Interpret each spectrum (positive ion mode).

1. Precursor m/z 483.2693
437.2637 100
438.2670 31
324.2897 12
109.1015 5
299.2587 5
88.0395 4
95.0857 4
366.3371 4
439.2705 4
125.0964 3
No confident match or formula. Observed at 298 s.

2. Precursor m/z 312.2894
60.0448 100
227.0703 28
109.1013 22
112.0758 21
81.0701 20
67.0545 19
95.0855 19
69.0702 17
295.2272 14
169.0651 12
The ion is C19H38NO2+. Confidence 0.99. Observed at 311 s.
Fragment ions: 112.0758 = C6H10NO+; 109.1013 = C8H13+; 95.0855 = C7H11+; 81.0701 = C6H9+; 69.0702 = C5H9+; 67.0545 = C5H7+; 60.0448 = C2H6NO+

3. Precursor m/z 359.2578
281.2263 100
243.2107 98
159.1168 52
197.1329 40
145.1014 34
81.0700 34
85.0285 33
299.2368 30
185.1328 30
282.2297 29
The ion is C23H35O3+. Confidence 1.00. Observed at 320 s.
Fragment ions: 299.2368 = C21H31O+ (C2H4O2 lost); 281.2263 = C21H29+ (C2H6O3 lost); 243.2107 = C18H27+; 197.1329 = C15H17+; 185.1328 = C14H17+; 159.1168 = C12H15+; 145.1014 = C11H13+; 85.0285 = C4H5O2+; 81.0700 = C6H9+

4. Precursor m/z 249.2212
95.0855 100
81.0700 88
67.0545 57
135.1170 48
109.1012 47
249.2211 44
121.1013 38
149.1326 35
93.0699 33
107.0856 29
The ion is C17H29O+. Confidence 1.00. Observed at 319 s.
Fragment ions: 249.2211 = C17H29O+ precursor; 149.1326 = C11H17+; 135.1170 = C10H15+; 121.1013 = C9H13+; 109.1012 = C8H13+; 107.0856 = C8H11+; 95.0855 = C7H11+; 93.0699 = C7H9+; 81.0700 = C6H9+; 67.0545 = C5H7+

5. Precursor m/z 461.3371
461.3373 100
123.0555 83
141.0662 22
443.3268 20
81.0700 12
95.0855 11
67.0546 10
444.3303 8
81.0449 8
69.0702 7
The ion is C27H45N2O4+. Confidence 0.98. Observed at 315 s.
Fragment ions: 461.3373 = C27H45N2O4+ precursor; 443.3268 = C27H43N2O3+ (H2O lost); 141.0662 = C6H9N2O2+; 123.0555 = C6H7N2O+; 95.0855 = C7H11+; 81.0700 = C6H9+; 81.0449 = C4H5N2+; 69.0702 = C5H9+; 67.0546 = C5H7+

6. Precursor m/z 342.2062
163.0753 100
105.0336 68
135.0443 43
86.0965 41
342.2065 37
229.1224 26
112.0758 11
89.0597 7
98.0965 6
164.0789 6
The ion is C21H28NO3+. Confidence 1.00. Observed at 333 s.
Fragment ions: 342.2065 = C21H28NO3+ precursor; 229.1224 = C15H17O2+; 163.0753 = C10H11O2+; 135.0443 = C8H7O2+; 112.0758 = C6H10NO+; 105.0336 = C7H5O+; 98.0965 = C6H12N+; 86.0965 = C5H12N+

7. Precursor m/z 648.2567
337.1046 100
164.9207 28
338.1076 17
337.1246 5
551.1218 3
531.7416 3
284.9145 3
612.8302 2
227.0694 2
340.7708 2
No annotation. Observed at 306 s.

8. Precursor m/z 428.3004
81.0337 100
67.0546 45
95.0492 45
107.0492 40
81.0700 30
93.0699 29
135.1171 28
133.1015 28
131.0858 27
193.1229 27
Ion formula probably C23H42NO6+. Confidence 0.78. Observed at 287 s.
Fragment ions: 193.1229 = C12H17O2+; 135.1171 = C10H15+; 133.1015 = C10H13+; 131.0858 = C10H11+; 107.0492 = C7H7O+; 95.0492 = C6H7O+; 93.0699 = C7H9+; 81.0700 = C6H9+; 81.0337 = C5H5O+; 67.0546 = C5H7+

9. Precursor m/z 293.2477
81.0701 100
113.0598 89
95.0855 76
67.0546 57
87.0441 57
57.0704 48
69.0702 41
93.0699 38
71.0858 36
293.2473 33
The ion is C19H33O2+. Confidence 1.00. Observed at 347 s.
Fragment ions: 293.2473 = C19H33O2+ precursor; 113.0598 = C6H9O2+; 95.0855 = C7H11+; 93.0699 = C7H9+; 87.0441 = C4H7O2+; 81.0701 = C6H9+; 71.0858 = C5H11+; 69.0702 = C5H9+; 67.0546 = C5H7+; 57.0704 = C4H9+
Possible structures for C19H32O2 [M+H]+ (probability): 1-hydroxynonadeca-2,5,10-trien-4-one, CCCCCCCCC=CCCCC=CC(=O)C=CCO (0.08); not listed (0.92)

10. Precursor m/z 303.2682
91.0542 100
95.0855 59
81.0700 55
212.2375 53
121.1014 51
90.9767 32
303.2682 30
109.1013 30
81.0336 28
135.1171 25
The ion is C21H35O+. Confidence 0.99. Observed at 321 s.
Fragment ions: 303.2682 = C21H35O+ precursor; 135.1171 = C10H15+; 121.1014 = C9H13+; 109.1013 = C8H13+; 95.0855 = C7H11+; 91.0542 = C7H7+; 81.0700 = C6H9+; 81.0336 = C5H5O+

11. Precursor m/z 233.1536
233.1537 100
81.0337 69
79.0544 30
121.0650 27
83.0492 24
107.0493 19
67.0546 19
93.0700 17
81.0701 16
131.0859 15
The ion is C15H21O2+. Confidence 1.00. Observed at 289 s.
Fragment ions: 233.1537 = C15H21O2+ precursor; 131.0859 = C10H11+; 121.0650 = C8H9O+; 107.0493 = C7H7O+; 93.0700 = C7H9+; 83.0492 = C5H7O+; 81.0701 = C6H9+; 81.0337 = C5H5O+; 79.0544 = C6H7+; 67.0546 = C5H7+

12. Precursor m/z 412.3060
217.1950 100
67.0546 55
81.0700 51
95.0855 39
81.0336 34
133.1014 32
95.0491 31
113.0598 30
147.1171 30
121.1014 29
The ion is C23H42NO5+. Confidence 0.95. Observed at 319 s.
Fragment ions: 217.1950 = C16H25+; 147.1171 = C11H15+; 133.1014 = C10H13+; 121.1014 = C9H13+; 113.0598 = C6H9O2+; 95.0855 = C7H11+; 95.0491 = C6H7O+; 81.0700 = C6H9+; 81.0336 = C5H5O+; 67.0546 = C5H7+

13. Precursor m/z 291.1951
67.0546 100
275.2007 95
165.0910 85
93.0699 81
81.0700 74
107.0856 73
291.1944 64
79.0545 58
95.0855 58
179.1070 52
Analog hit: FA 18:3;O | [M+H-H2O]+ | delta +13.9793 | +O -H2. That gives C18H27O3+. The link is tentative. Observed at 322 s.
Fragment ions: 291.1944 = C18H27O3+ precursor; 179.1070 = C11H15O2+; 165.0910 = C10H13O2+; 107.0856 = C8H11+; 95.0855 = C7H11+; 93.0699 = C7H9+; 81.0700 = C6H9+; 79.0545 = C6H7+; 67.0546 = C5H7+

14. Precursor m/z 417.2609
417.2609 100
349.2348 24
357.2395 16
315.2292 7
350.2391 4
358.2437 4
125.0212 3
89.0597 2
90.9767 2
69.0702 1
Likely formula C23H38O5 ([M+Na]+, ion C23H38NaO5+). Confidence 0.91. Observed at 317 s.
Fragment ions: 417.2609 = C23H38NaO5+ precursor; 357.2395 = C21H34NaO3+ (C2H4O2 lost); 349.2348 = C19H34NaO4+ (C4H4O lost); 315.2292 = C19H32NaO2+; 125.0212 = C4H6NaO3+; 69.0702 = C5H9+

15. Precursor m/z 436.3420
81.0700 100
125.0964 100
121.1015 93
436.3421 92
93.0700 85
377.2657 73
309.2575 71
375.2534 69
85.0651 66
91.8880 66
The ion is C26H46NO4+. Confidence 1.00. Observed at 281 s.
Fragment ions: 436.3421 = C26H46NO4+ precursor; 309.2575 = C23H33+; 125.0964 = C8H13O+; 121.1015 = C9H13+; 93.0700 = C7H9+; 85.0651 = C5H9O+; 81.0700 = C6H9+

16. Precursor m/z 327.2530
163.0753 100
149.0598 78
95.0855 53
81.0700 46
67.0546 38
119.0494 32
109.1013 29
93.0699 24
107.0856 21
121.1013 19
The ion is C19H35O4+. Confidence 1.00. Observed at 319 s.
Fragment ions: 163.0753 = C10H11O2+; 149.0598 = C9H9O2+; 121.1013 = C9H13+; 119.0494 = C8H7O+; 109.1013 = C8H13+; 107.0856 = C8H11+; 95.0855 = C7H11+; 93.0699 = C7H9+; 81.0700 = C6H9+; 67.0546 = C5H7+

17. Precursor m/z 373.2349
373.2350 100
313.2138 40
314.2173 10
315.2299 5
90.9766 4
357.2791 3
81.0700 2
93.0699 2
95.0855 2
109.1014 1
Likely formula C21H34O4 ([M+Na]+, ion C21H34NaO4+). Confidence 0.98. Observed at 295 s.
Fragment ions: 373.2350 = C21H34NaO4+ precursor; 315.2299 = C19H32NaO2+ (C2H2O2 lost); 313.2138 = C19H30NaO2+ (C2H4O2 lost); 81.0700 = C6H9+

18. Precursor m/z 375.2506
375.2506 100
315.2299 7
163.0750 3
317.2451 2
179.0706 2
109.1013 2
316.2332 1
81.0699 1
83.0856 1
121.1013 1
Likely formula C21H36O4 ([M+Na]+, ion C21H36NaO4+). Confidence 0.97. Observed at 292 s.
Fragment ions: 375.2506 = C21H36NaO4+ precursor; 317.2451 = C19H34NaO2+ (C2H2O2 lost); 315.2299 = C19H32NaO2+ (C2H4O2 lost); 179.0706 = C10H11O3+; 163.0750 = C10H11O2+; 121.1013 = C9H13+; 109.1013 = C8H13+; 83.0856 = C6H11+; 81.0699 = C6H9+

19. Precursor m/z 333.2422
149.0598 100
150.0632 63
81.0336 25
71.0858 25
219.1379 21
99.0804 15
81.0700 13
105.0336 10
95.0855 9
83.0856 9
The ion is C21H33O3+. Confidence 0.90. Observed at 319 s.
Fragment ions: 219.1379 = C14H19O2+; 149.0598 = C9H9O2+; 105.0336 = C7H5O+; 99.0804 = C6H11O+; 95.0855 = C7H11+; 83.0856 = C6H11+; 81.0700 = C6H9+; 81.0336 = C5H5O+; 71.0858 = C5H11+

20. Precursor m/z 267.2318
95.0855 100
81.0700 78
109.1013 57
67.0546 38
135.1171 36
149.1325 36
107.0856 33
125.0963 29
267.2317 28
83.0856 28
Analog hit: FA 18:2;O | [M+H]+ | delta -30.0106 | -CH2O. Ion C17H31O2+, neutral C17H30O2. The formula is firmer than the structure. Observed at 288 s.
Fragment ions: 267.2317 = C17H31O2+ precursor; 149.1325 = C11H17+; 135.1171 = C10H15+; 125.0963 = C8H13O+; 109.1013 = C8H13+; 107.0856 = C8H11+; 95.0855 = C7H11+; 83.0856 = C6H11+; 81.0700 = C6H9+; 67.0546 = C5H7+

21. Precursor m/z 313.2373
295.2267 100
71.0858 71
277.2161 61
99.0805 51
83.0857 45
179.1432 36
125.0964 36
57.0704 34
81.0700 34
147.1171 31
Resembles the [M+H]+ spectrum of FA 18:2;O (m/z 297.2424); the precursor differs by +O. Likely C18H32O4, observed as [M+H]+. Most simply an extra oxygen (hydroxylated or oxidized form), position undetermined. The formula is firmer than the structure. Observed at 294 s.
Fragment ions: 295.2267 = C18H31O3+ (H2O lost); 277.2161 = C18H29O2+ (2 H2O lost); 179.1432 = C12H19O+; 147.1171 = C11H15+; 125.0964 = C8H13O+; 99.0805 = C6H11O+; 83.0857 = C6H11+; 81.0700 = C6H9+; 71.0858 = C5H11+; 57.0704 = C4H9+

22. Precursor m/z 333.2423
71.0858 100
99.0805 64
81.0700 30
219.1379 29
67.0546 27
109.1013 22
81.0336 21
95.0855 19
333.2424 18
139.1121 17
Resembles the [M+H-H2O]+ spectrum of FA 18:3;O (m/z 277.2162); the precursor differs by +C3H4O. Ion formula C21H33O3+. The formula is firmer than the structure. Observed at 286 s.
Fragment ions: 333.2424 = C21H33O3+ precursor; 219.1379 = C14H19O2+; 139.1121 = C9H15O+; 109.1013 = C8H13+; 99.0805 = C6H11O+; 95.0855 = C7H11+; 81.0700 = C6H9+; 71.0858 = C5H11+; 67.0546 = C5H7+

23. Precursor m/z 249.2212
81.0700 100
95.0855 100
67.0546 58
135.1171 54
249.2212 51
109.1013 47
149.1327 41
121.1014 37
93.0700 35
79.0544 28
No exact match. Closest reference: FA 16:1 ([M+H-H2O]+ 237.2213), shifted by +12.0000 (+C). Ion formula C17H29O+. The link is tentative. Observed at 288 s.
Fragment ions: 249.2212 = C17H29O+ precursor; 149.1327 = C11H17+; 135.1171 = C10H15+; 121.1014 = C9H13+; 109.1013 = C8H13+; 95.0855 = C7H11+; 93.0700 = C7H9+; 81.0700 = C6H9+; 79.0544 = C6H7+; 67.0546 = C5H7+

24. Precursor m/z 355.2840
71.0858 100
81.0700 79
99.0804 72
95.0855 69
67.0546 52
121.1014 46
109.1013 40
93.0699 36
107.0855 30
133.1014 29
Likely formula C21H38O4 ([M+H]+, ion C21H39O4+). Confidence 0.95. Observed at 300 s.
Fragment ions: 133.1014 = C10H13+; 121.1014 = C9H13+; 109.1013 = C8H13+; 107.0855 = C8H11+; 99.0804 = C6H11O+; 95.0855 = C7H11+; 93.0699 = C7H9+; 81.0700 = C6H9+; 71.0858 = C5H11+; 67.0546 = C5H7+

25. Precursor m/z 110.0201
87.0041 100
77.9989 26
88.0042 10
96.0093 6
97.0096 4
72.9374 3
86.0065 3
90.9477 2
Not annotated. Observed at 316 s.

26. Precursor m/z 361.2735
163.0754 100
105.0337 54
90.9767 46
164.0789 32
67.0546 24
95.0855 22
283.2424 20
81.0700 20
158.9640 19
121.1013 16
The ion is C23H37O3+. Confidence 0.98. Observed at 332 s.
Fragment ions: 283.2424 = C21H31+ (C2H6O3 lost); 163.0754 = C10H11O2+; 121.1013 = C9H13+; 105.0337 = C7H5O+; 95.0855 = C7H11+; 81.0700 = C6H9+; 67.0546 = C5H7+

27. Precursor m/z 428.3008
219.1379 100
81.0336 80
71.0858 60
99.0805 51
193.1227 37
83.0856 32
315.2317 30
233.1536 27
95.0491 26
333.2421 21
Likely formula C23H38O6 ([M+NH4]+, ion C23H42NO6+). Confidence 0.98. Observed at 319 s.
Fragment ions: 333.2421 = C21H33O3+ (C2H9NO3 lost); 315.2317 = C21H31O2+; 233.1536 = C15H21O2+; 219.1379 = C14H19O2+; 193.1227 = C12H17O2+; 99.0805 = C6H11O+; 95.0491 = C6H7O+; 83.0856 = C6H11+; 81.0336 = C5H5O+; 71.0858 = C5H11+

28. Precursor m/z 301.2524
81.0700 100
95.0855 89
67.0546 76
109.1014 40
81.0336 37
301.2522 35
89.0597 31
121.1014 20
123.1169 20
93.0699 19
The ion is C21H33O+. Confidence 0.99. Observed at 293 s.
Fragment ions: 301.2522 = C21H33O+ precursor; 123.1169 = C9H15+; 121.1014 = C9H13+; 109.1014 = C8H13+; 95.0855 = C7H11+; 93.0699 = C7H9+; 81.0700 = C6H9+; 81.0336 = C5H5O+; 67.0546 = C5H7+

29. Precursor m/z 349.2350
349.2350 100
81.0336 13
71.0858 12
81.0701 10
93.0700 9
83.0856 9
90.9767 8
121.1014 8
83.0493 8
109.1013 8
The ion is C19H34NaO4+. Another ion of the same compound would help confirm this. Confidence 0.91. Observed at 313 s.
Fragment ions: 349.2350 = C19H34NaO4+ precursor; 121.1014 = C9H13+; 109.1013 = C8H13+; 93.0700 = C7H9+; 83.0856 = C6H11+; 83.0493 = C5H7O+; 81.0701 = C6H9+; 81.0336 = C5H5O+; 71.0858 = C5H11+

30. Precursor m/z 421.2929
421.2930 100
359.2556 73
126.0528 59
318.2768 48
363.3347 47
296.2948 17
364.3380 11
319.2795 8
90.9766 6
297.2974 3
No confident match or formula. Observed at 314 s.

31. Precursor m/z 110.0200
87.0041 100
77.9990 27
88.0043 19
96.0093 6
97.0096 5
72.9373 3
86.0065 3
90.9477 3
Not annotated. Observed at 343 s.

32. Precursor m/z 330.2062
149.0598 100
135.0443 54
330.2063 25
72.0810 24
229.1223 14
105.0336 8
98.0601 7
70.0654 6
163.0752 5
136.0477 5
Likely formula C20H27NO3 ([M+H]+, ion C20H28NO3+). Class: Benzodioxoles. Confidence 0.97. Observed at 320 s.
Fragment ions: 330.2063 = C20H28NO3+ precursor; 229.1223 = C15H17O2+; 163.0752 = C10H11O2+; 149.0598 = C9H9O2+; 135.0443 = C8H7O2+; 105.0336 = C7H5O+; 98.0601 = C5H8NO+; 72.0810 = C4H10N+; 70.0654 = C4H8N+
Possible structures for C20H27NO3 [M+H]+ (probability): Piperamide-C9:1, O=C(CCCCCCC=Cc1ccc2c(c1)OCO2)N1CCCC1 (0.30); CC(C)CNC(=O)C=CCCCC=CCc1ccc2c(c1)OCO2 (0.05); not listed (0.65)

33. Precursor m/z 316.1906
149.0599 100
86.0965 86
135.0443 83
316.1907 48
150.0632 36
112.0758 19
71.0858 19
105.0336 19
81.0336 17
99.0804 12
Likely formula C19H25NO3 ([M+H]+, ion C19H26NO3+). Confidence 0.99. Observed at 308 s.
Fragment ions: 316.1907 = C19H26NO3+ precursor; 149.0599 = C9H9O2+; 135.0443 = C8H7O2+; 112.0758 = C6H10NO+; 105.0336 = C7H5O+; 99.0804 = C6H11O+; 86.0965 = C5H12N+; 81.0336 = C5H5O+; 71.0858 = C5H11+
Possible structures for C19H25NO3 [M+H]+ (probability): piperettine, O=C(CCCCC=Cc1ccc2c(c1)OCO2)N1CCCCC1 (0.18); not listed (0.82)

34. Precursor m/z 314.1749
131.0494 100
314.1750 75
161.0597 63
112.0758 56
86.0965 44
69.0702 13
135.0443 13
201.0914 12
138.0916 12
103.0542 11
The ion is C19H24NO3+. Confidence 1.00. Observed at 299 s.
Fragment ions: 314.1750 = C19H24NO3+ precursor; 201.0914 = C13H13O2+; 161.0597 = C10H9O2+; 138.0916 = C8H12NO+; 135.0443 = C8H7O2+; 131.0494 = C9H7O+; 112.0758 = C6H10NO+; 103.0542 = C8H7+; 86.0965 = C5H12N+; 69.0702 = C5H9+

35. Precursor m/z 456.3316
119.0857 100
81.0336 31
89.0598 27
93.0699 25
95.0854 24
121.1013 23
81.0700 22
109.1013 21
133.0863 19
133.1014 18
Ion formula probably C25H46NO6+. Confidence 0.78. Observed at 287 s.
Fragment ions: 133.1014 = C10H13+; 121.1013 = C9H13+; 119.0857 = C9H11+; 109.1013 = C8H13+; 95.0854 = C7H11+; 93.0699 = C7H9+; 81.0700 = C6H9+; 81.0336 = C5H5O+

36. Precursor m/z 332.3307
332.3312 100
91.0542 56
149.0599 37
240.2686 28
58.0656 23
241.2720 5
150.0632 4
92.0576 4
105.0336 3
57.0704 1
The ion is C23H42N+. Class: Benzene and substituted derivatives. Confidence 1.00. Observed at 344 s.
Fragment ions: 332.3312 = C23H42N+ precursor; 240.2686 = C16H34N+ (C7H8 lost); 91.0542 = C7H7+; 58.0656 = C3H8N+

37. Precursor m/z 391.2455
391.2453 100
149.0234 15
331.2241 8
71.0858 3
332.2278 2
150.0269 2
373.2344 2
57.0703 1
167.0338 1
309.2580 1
Likely formula C21H36O5 ([M+Na]+, ion C21H36NaO5+). Confidence 0.91. Observed at 286 s.
Fragment ions: 391.2453 = C21H36NaO5+ precursor; 373.2344 = C21H34NaO4+ (H2O lost); 331.2241 = C19H32NaO3+ (C2H4O2 lost); 167.0338 = C8H7O4+; 149.0234 = C8H5O3+; 71.0858 = C5H11+; 57.0703 = C4H9+
Possible structures for C21H36O5 [M+Na]+ (probability): 1,2r-diacetoxy-4r-hydroxy-n-heptadeca-16-yne, C#CCCCCCCCCCCCC(O)CC(COC(C)=O)OC(C)=O (0.10); [(2R,4R)-2-acetyloxy-1-hydroxyheptadec-16-yn-4-yl] acetate, C#CCCCCCCCCCCCC(CC(CO)OC(C)=O)OC(C)=O (0.10); 1,4r-diacetoxy-2r-hydroxy-n-heptadec-16-yne, C#CCCCCCCCCCCCC(CC(O)COC(C)=O)OC(C)=O (0.04); not listed (0.76)

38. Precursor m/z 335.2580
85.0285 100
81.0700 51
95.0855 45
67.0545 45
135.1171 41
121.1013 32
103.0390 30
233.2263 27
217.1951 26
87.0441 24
The ion is C21H35O3+. Confidence 1.00. Observed at 288 s.
Fragment ions: 233.2263 = C17H29+; 217.1951 = C16H25+; 135.1171 = C10H15+; 121.1013 = C9H13+; 103.0390 = C4H7O3+; 95.0855 = C7H11+; 87.0441 = C4H7O2+; 85.0285 = C4H5O2+; 81.0700 = C6H9+; 67.0545 = C5H7+

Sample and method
Source: Homo sapiens
Mass spectrometer: Q Exactive
Study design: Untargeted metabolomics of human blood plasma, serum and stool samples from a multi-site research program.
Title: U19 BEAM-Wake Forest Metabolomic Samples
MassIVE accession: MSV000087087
